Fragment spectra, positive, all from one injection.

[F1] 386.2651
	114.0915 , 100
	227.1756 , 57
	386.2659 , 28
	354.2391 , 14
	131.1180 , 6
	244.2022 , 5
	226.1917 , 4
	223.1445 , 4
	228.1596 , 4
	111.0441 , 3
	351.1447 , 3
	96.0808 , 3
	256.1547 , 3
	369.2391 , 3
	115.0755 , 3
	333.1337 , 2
Likely formula C19H35N3O5 ([M+H]+, ion C19H36N3O5+). (p = 0.99). Retention time: 4.6 min.
Peak formulas, by exact mass: 114.0915 C6H12NO+ | 131.1180 C6H15N2O+ | 226.1917 C12H24N3O+ | 227.1756 C12H23N2O2+ | 244.2022 C12H26N3O2+ | 354.2391 C18H32N3O4+ loss of CH4O | 386.2659 precursor

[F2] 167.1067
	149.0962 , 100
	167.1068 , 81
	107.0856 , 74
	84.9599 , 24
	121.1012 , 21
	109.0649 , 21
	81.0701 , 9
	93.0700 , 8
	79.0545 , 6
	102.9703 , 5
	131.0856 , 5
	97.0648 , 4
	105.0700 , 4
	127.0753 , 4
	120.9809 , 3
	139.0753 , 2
Ion formula C10H15O2+; adduct and structure open. (p = 1.00). Retention time: 4.6 min.
Peak formulas, by exact mass: 79.0545 C6H7+ loss of C4H8O2 | 81.0701 C6H9+ loss of C4H6O2 | 93.0700 C7H9+ loss of C3H6O2 | 97.0648 C6H9O+ loss of C4H6O | 105.0700 C8H9+ loss of C2H6O2 | 107.0856 C8H11+ loss of C2H4O2 | 109.0649 C7H9O+ loss of C3H6O | 121.1012 C9H13+ loss of CH2O2 | 127.0753 C7H11O2+ loss of C3H4 | 131.0856 C10H11+ loss of 2 H2O | 149.0962 C10H13O+ loss of H2O | 167.1068 precursor

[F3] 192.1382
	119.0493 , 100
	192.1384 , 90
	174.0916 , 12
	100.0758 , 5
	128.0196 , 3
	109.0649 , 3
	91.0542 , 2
Ion formula C12H18NO+; adduct and structure open. Class: Benzene and substituted derivatives. (p = 1.00). Retention time: 4.6 min.
Peak formulas, by exact mass: 100.0758 C5H10NO+ loss of C7H8 | 119.0493 C8H7O+ loss of C4H11N | 192.1384 precursor

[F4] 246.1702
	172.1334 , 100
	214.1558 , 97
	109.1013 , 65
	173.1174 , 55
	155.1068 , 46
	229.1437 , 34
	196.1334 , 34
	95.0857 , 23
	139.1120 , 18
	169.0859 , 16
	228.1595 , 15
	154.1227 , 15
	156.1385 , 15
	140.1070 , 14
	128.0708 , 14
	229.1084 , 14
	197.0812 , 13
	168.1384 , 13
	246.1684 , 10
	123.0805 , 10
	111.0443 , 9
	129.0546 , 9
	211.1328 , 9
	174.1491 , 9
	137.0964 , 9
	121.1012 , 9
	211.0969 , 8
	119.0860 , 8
Ion formula C12H24NO4+; adduct and structure open. (p = 1.00). Retention time: 4.6 min.
Peak formulas, by exact mass: 95.0857 C7H11+ | 109.1013 C8H13+ | 111.0443 C6H7O2+ | 119.0860 C9H11+ | 121.1012 C9H13+ | 123.0805 C8H11O+ | 129.0546 C6H9O3+ | 137.0964 C9H13O+ | 139.1120 C9H15O+ | 154.1227 C9H16NO+ loss of C3H8O3 | 155.1068 C9H15O2+ loss of C3H9NO2 | 156.1385 C9H18NO+ loss of C3H6O3 | 168.1384 C10H18NO+ loss of C2H6O3 | 169.0859 C9H13O3+ loss of C3H11NO | 172.1334 C9H18NO2+ loss of C3H6O2 | 173.1174 C9H17O3+ loss of C3H7NO | 174.1491 C9H20NO2+ loss of C3H4O2 | 196.1334 C11H18NO2+ loss of CH6O2 | 211.1328 C12H19O3+ loss of H2O + NH3 | 228.1595 C12H22NO3+ loss of H2O | 229.1437 C12H21O4+ loss of NH3 | 246.1684 precursor

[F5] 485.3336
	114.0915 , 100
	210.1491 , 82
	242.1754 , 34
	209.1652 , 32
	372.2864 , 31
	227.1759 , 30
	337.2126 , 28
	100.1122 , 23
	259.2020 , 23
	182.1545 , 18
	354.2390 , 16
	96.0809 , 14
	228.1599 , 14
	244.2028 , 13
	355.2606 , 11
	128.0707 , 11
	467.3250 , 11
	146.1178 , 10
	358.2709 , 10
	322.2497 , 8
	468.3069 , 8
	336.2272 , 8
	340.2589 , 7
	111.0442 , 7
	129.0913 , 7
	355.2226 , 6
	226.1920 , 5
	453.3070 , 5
Likely formula C24H44N4O6 ([M+H]+, ion C24H45N4O6+). (p = 0.95). Retention time: 4.7 min.
Peak formulas, by exact mass: 96.0809 C6H10N+ | 100.1122 C6H14N+ | 111.0442 C6H7O2+ | 114.0915 C6H12NO+ | 128.0707 C6H10NO2+ | 129.0913 C7H13O2+ | 146.1178 C7H16NO2+ | 182.1545 C11H20NO+ | 209.1652 C12H21N2O+ | 210.1491 C12H20NO2+ | 226.1920 C12H24N3O+ | 227.1759 C12H23N2O2+ | 228.1599 C12H22NO3+ | 242.1754 C13H24NO3+ | 244.2028 C12H26N3O2+ | 259.2020 C13H27N2O3+ | 322.2497 C18H32N3O2+ | 337.2126 C18H29N2O4+ | 340.2589 C18H34N3O3+ | 354.2390 C18H32N3O4+ | 355.2226 C18H31N2O5+ | 355.2606 C19H35N2O4+ | 358.2709 C18H36N3O4+ | 372.2864 C19H38N3O4+ | 453.3070 C23H41N4O5+ loss of CH4O | 468.3069 C24H42N3O6+ loss of NH3

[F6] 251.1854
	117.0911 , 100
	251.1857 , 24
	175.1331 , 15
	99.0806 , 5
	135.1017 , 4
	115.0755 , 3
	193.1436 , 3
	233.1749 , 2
Likely formula C12H26O5 ([M+H]+, ion C12H27O5+). (p = 1.00). Retention time: 4.7 min.
Peak formulas, by exact mass: 99.0806 C6H11O+ | 117.0911 C6H13O2+ | 135.1017 C6H15O3+ | 175.1331 C9H19O3+ loss of C3H8O2 | 251.1857 precursor
Structure candidates for C12H26O5 [M+H]+, most likely first: CC(O)COCC(C)OC(C)COCC(C)O: 29% | Tetrapropylene glycol, CC(O)COC(C)COC(C)COC(C)CO: 18% | CC(O)COC(C)COCC(C)OCC(C)O: 17% | 1-[2-[2-(2-hydroxypropoxy)propoxy]propoxy]propan-2-ol, CC(O)COCC(C)OCC(C)OCC(C)O: 9% | 3-[3-[3-(3-hydroxypropoxy)propoxy]propoxy]propan-1-ol, OCCCOCCCOCCCOCCCO: 9% | something else: 18%

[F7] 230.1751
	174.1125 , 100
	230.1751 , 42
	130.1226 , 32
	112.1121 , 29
Ion formula C12H24NO3+; adduct and structure open. (p = 1.00). Retention time: 4.7 min.
Peak formulas, by exact mass: 112.1121 C7H14N+ | 130.1226 C7H16NO+ | 174.1125 C8H16NO3+ loss of C4H8 | 230.1751 precursor

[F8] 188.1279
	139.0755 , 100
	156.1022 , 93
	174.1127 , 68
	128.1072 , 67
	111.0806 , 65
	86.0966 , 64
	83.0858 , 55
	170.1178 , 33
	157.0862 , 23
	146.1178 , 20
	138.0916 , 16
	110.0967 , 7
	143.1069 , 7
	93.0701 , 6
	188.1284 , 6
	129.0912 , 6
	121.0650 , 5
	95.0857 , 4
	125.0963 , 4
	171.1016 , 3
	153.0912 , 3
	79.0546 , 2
Likely formula C9H17NO3 ([M+H]+, ion C9H18NO3+). Class: Fatty Acyls. (p = 0.92). Retention time: 4.7 min.
Peak formulas, by exact mass: 83.0858 C6H11+ | 86.0966 C5H12N+ | 93.0701 C7H9+ loss of C2H9NO3 | 95.0857 C7H11+ loss of C2H7NO3 | 110.0967 C7H12N+ loss of C2H6O3 | 111.0806 C7H11O+ loss of C2H7NO2 | 121.0650 C8H9O+ loss of CH9NO2 | 128.1072 C7H14NO+ loss of C2H4O2 | 129.0912 C7H13O2+ loss of C2H5NO | 138.0916 C8H12NO+ loss of CH6O2 | 139.0755 C8H11O2+ loss of CH7NO | 143.1069 C8H15O2+ loss of CH3NO | 146.1178 C7H16NO2+ loss of C2H2O | 156.1022 C8H14NO2+ loss of CH4O | 157.0862 C8H13O3+ loss of CH5N | 170.1178 C9H16NO2+ loss of H2O | 174.1127 C8H16NO3+ loss of CH2 | 188.1284 precursor
Structure candidates for C9H17NO3 [M+H]+, most likely first: methyl 8-amino-8-oxooctanoate, COC(=O)CCCCCCC(N)=O: 35% | 9-amino-9-oxononanoic acid, NC(=O)CCCCCCCC(=O)O: 4% | something else: 61%

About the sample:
Source given for the study: environmental samples
MS platform: Q Exactive
Run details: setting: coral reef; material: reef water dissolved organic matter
Project: Moorea2021 Diel PearlJam Recharge
Keywords: Coral reefs, DOM
